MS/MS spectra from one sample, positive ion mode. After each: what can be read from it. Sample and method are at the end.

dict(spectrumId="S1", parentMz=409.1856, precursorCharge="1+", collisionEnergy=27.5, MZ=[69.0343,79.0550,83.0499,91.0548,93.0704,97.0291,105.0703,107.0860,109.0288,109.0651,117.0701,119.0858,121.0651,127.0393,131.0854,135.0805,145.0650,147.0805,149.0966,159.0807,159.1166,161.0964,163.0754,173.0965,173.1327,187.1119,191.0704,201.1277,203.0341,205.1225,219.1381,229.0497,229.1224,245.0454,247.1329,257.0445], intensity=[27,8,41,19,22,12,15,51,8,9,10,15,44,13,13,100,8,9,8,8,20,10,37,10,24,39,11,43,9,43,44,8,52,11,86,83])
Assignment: Composition C21H29O8+; not identified further.
Assigned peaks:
  247.1329 C15H19O3+
  229.1224 C15H17O2+
  219.1381 C14H19O2+
  205.1225 C13H17O2+
  203.0341 C11H7O4+
  201.1277 C14H17O+
  191.0704 C11H11O3+
  187.1119 C13H15O+
  173.1327 C13H17+
  173.0965 C12H13O+
  163.0754 C10H11O2+
  161.0964 C11H13O+
  159.1166 C12H15+
  159.0807 C11H11O+
  149.0966 C10H13O+
  147.0805 C10H11O+
  145.0650 C10H9O+
  135.0805 C9H11O+
  131.0854 C10H11+
  127.0393 C6H7O3+
  121.0651 C8H9O+
  119.0858 C9H11+
  117.0701 C9H9+
  109.0651 C7H9O+
  109.0288 C6H5O2+
  107.0860 C8H11+
  105.0703 C8H9+
  97.0291 C5H5O2+
  93.0704 C7H9+
  91.0548 C7H7+
  83.0499 C5H7O+
  79.0550 C6H7+
  69.0343 C4H5O+

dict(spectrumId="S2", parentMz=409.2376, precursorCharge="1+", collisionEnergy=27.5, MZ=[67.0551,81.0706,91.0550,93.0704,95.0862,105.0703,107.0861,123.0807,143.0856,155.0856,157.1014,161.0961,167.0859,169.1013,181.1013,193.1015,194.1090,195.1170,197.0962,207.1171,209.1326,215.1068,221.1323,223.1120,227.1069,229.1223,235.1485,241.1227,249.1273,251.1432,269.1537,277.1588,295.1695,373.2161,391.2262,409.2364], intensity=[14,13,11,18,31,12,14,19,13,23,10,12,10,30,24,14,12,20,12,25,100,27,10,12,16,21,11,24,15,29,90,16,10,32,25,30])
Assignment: Formula only (level 4): ion C26H33O4+; adduct uncertain.
Assigned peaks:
  409.2364 C26H33O4+ (precursor)
  391.2262 C26H31O3+
  373.2161 C26H29O2+
  295.1695 C20H23O2+
  277.1588 C20H21O+
  269.1537 C18H21O2+
  251.1432 C18H19O+
  249.1273 C18H17O+
  241.1227 C16H17O2+
  235.1485 C18H19+
  229.1223 C15H17O2+
  227.1069 C15H15O2+
  223.1120 C16H15O+
  221.1323 C17H17+
  215.1068 C14H15O2+
  209.1326 C16H17+
  207.1171 C16H15+
  197.0962 C14H13O+
  195.1170 C15H15+
  194.1090 C15H14+•
  193.1015 C15H13+
  181.1013 C14H13+
  169.1013 C13H13+
  167.0859 C13H11+
  161.0961 C11H13O+
  157.1014 C12H13+
  155.0856 C12H11+
  143.0856 C11H11+
  123.0807 C8H11O+
  107.0861 C8H11+
  105.0703 C8H9+
  95.0862 C7H11+
  93.0704 C7H9+
  91.0550 C7H7+
  81.0706 C6H9+
  67.0551 C5H7+

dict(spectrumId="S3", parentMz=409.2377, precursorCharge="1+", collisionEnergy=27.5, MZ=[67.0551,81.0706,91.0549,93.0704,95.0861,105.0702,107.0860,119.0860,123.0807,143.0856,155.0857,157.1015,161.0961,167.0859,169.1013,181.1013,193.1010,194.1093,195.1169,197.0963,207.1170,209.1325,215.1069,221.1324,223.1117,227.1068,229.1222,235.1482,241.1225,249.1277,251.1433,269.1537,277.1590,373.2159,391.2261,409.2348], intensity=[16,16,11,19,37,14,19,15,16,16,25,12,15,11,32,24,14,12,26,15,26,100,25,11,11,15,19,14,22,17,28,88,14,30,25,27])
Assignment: Precursor ion composition C26H33O4+; no structure assigned.
Assigned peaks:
  409.2348 C26H33O4+ (precursor)
  373.2159 C26H29O2+
  277.1590 C20H21O+
  269.1537 C18H21O2+
  251.1433 C18H19O+
  249.1277 C18H17O+
  241.1225 C16H17O2+
  235.1482 C18H19+
  229.1222 C15H17O2+
  227.1068 C15H15O2+
  223.1117 C16H15O+
  221.1324 C17H17+
  215.1069 C14H15O2+
  209.1325 C16H17+
  207.1170 C16H15+
  197.0963 C14H13O+
  195.1169 C15H15+
  194.1093 C15H14+•
  193.1010 C15H13+
  181.1013 C14H13+
  169.1013 C13H13+
  167.0859 C13H11+
  161.0961 C11H13O+
  157.1015 C12H13+
  155.0857 C12H11+
  143.0856 C11H11+
  123.0807 C8H11O+
  119.0860 C9H11+
  107.0860 C8H11+
  105.0702 C8H9+
  95.0861 C7H11+
  93.0704 C7H9+
  91.0549 C7H7+
  81.0706 C6H9+
  67.0551 C5H7+

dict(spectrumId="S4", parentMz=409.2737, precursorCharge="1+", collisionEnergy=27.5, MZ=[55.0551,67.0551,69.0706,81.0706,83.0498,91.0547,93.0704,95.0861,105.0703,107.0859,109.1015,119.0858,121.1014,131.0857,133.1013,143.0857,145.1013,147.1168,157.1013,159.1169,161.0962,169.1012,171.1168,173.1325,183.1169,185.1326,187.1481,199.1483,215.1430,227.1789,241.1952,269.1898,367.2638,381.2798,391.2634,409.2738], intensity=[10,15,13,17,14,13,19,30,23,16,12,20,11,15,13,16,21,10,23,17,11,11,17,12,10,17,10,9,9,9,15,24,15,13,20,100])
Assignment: Composition C27H37O3+; not identified further.
Assigned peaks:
  409.2738 C27H37O3+ (precursor)
  391.2634 C27H35O2+
  381.2798 C26H37O2+
  367.2638 C25H35O2+
  269.1898 C19H25O+
  241.1952 C18H25+
  227.1789 C17H23+
  215.1430 C15H19O+
  199.1483 C15H19+
  187.1481 C14H19+
  185.1326 C14H17+
  183.1169 C14H15+
  173.1325 C13H17+
  171.1168 C13H15+
  169.1012 C13H13+
  161.0962 C11H13O+
  159.1169 C12H15+
  157.1013 C12H13+
  147.1168 C11H15+
  145.1013 C11H13+
  143.0857 C11H11+
  133.1013 C10H13+
  131.0857 C10H11+
  121.1014 C9H13+
  119.0858 C9H11+
  109.1015 C8H13+
  107.0859 C8H11+
  105.0703 C8H9+
  95.0861 C7H11+
  93.0704 C7H9+
  91.0547 C7H7+
  83.0498 C5H7O+
  81.0706 C6H9+
  69.0706 C5H9+
  67.0551 C5H7+
  55.0551 C4H7+

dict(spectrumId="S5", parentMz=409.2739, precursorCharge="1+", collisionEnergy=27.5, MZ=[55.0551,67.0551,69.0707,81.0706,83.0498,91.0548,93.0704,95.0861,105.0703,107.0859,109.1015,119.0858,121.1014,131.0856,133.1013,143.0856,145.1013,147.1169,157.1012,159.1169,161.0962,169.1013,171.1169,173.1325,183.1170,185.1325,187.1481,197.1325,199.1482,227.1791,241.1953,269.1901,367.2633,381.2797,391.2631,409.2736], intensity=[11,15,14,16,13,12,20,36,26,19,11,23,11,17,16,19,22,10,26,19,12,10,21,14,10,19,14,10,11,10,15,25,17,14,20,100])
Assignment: Composition C27H37O3+; not identified further.
Assigned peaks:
  409.2736 C27H37O3+ (precursor)
  391.2631 C27H35O2+
  381.2797 C26H37O2+
  367.2633 C25H35O2+
  269.1901 C19H25O+
  241.1953 C18H25+
  227.1791 C17H23+
  199.1482 C15H19+
  197.1325 C15H17+
  187.1481 C14H19+
  185.1325 C14H17+
  183.1170 C14H15+
  173.1325 C13H17+
  171.1169 C13H15+
  169.1013 C13H13+
  161.0962 C11H13O+
  159.1169 C12H15+
  157.1012 C12H13+
  147.1169 C11H15+
  145.1013 C11H13+
  143.0856 C11H11+
  133.1013 C10H13+
  131.0856 C10H11+
  121.1014 C9H13+
  119.0858 C9H11+
  109.1015 C8H13+
  107.0859 C8H11+
  105.0703 C8H9+
  95.0861 C7H11+
  93.0704 C7H9+
  91.0548 C7H7+
  83.0498 C5H7O+
  81.0706 C6H9+
  69.0707 C5H9+
  67.0551 C5H7+
  55.0551 C4H7+

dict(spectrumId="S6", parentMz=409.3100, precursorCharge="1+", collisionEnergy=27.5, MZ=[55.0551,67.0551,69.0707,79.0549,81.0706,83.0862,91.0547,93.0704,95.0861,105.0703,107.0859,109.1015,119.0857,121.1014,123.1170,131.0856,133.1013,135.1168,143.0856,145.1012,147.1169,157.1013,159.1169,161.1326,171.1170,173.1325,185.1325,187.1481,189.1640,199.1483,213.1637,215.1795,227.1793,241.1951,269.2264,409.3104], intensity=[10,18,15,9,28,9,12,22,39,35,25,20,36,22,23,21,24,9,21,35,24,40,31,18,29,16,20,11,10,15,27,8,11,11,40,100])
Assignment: Composition C28H41O2+; not identified further.
Assigned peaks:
  409.3104 C28H41O2+ (precursor)
  269.2264 C20H29+
  241.1951 C18H25+
  227.1793 C17H23+
  215.1795 C16H23+
  213.1637 C16H21+
  199.1483 C15H19+
  189.1640 C14H21+
  187.1481 C14H19+
  185.1325 C14H17+
  173.1325 C13H17+
  171.1170 C13H15+
  161.1326 C12H17+
  159.1169 C12H15+
  157.1013 C12H13+
  147.1169 C11H15+
  145.1012 C11H13+
  143.0856 C11H11+
  135.1168 C10H15+
  133.1013 C10H13+
  131.0856 C10H11+
  123.1170 C9H15+
  121.1014 C9H13+
  119.0857 C9H11+
  109.1015 C8H13+
  107.0859 C8H11+
  105.0703 C8H9+
  95.0861 C7H11+
  93.0704 C7H9+
  91.0547 C7H7+
  83.0862 C6H11+
  81.0706 C6H9+
  79.0549 C6H7+
  69.0707 C5H9+
  67.0551 C5H7+
  55.0551 C4H7+

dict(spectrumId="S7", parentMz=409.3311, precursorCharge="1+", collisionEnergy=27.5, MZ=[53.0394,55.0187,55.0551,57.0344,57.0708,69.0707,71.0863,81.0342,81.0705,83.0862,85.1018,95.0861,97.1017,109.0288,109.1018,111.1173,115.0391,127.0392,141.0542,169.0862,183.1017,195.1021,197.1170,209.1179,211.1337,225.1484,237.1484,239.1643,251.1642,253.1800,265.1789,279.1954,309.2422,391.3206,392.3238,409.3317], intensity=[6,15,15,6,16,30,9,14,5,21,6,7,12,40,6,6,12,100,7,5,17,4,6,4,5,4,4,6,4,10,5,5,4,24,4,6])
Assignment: Composition C25H45O4+; not identified further.
Assigned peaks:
  409.3317 C25H45O4+ (precursor)
  391.3206 C25H43O3+
  309.2422 C19H33O3+
  279.1954 C17H27O3+
  253.1800 C15H25O3+
  251.1642 C15H23O3+
  239.1643 C14H23O3+
  225.1484 C13H21O3+
  211.1337 C12H19O3+
  197.1170 C11H17O3+
  195.1021 C11H15O3+
  183.1017 C10H15O3+
  169.0862 C9H13O3+
  141.0542 C7H9O3+
  127.0392 C6H7O3+
  115.0391 C5H7O3+
  111.1173 C8H15+
  109.1018 C8H13+
  109.0288 C6H5O2+
  97.1017 C7H13+
  95.0861 C7H11+
  85.1018 C6H13+
  83.0862 C6H11+
  81.0705 C6H9+
  81.0342 C5H5O+
  71.0863 C5H11+
  69.0707 C5H9+
  57.0708 C4H9+
  57.0344 C3H5O+
  55.0551 C4H7+
  55.0187 C3H3O+
  53.0394 C4H5+

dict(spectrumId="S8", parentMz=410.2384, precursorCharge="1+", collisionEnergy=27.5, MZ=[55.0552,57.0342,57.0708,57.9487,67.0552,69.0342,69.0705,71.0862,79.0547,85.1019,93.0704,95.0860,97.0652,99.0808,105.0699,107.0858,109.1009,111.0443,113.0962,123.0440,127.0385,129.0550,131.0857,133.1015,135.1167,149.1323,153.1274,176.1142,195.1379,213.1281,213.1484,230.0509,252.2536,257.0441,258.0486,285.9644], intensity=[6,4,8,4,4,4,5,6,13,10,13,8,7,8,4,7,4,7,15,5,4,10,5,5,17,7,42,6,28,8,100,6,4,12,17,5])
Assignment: Likely formula C18H32O9 ([M+NH4]+, ion C18H36NO9+).
Assigned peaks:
  230.0509 C5H12NO9+
  213.1484 C12H21O3+
  213.1281 C15H17O+
  195.1379 C12H19O2+
  153.1274 C10H17O+
  149.1323 C11H17+
  135.1167 C10H15+
  133.1015 C10H13+
  131.0857 C10H11+
  129.0550 C6H9O3+
  127.0385 C6H7O3+
  123.0440 C7H7O2+
  113.0962 C7H13O+
  111.0443 C6H7O2+
  109.1009 C8H13+
  107.0858 C8H11+
  105.0699 C8H9+
  99.0808 C6H11O+
  97.0652 C6H9O+
  95.0860 C7H11+
  93.0704 C7H9+
  85.1019 C6H13+
  79.0547 C6H7+
  71.0862 C5H11+
  69.0705 C5H9+
  69.0342 C4H5O+
  67.0552 C5H7+
  57.0708 C4H9+
  57.0342 C3H5O+
  55.0552 C4H7+

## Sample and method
Species named by the depositors: Schisandra chinensis
Acquired on: Q Exactive
Study: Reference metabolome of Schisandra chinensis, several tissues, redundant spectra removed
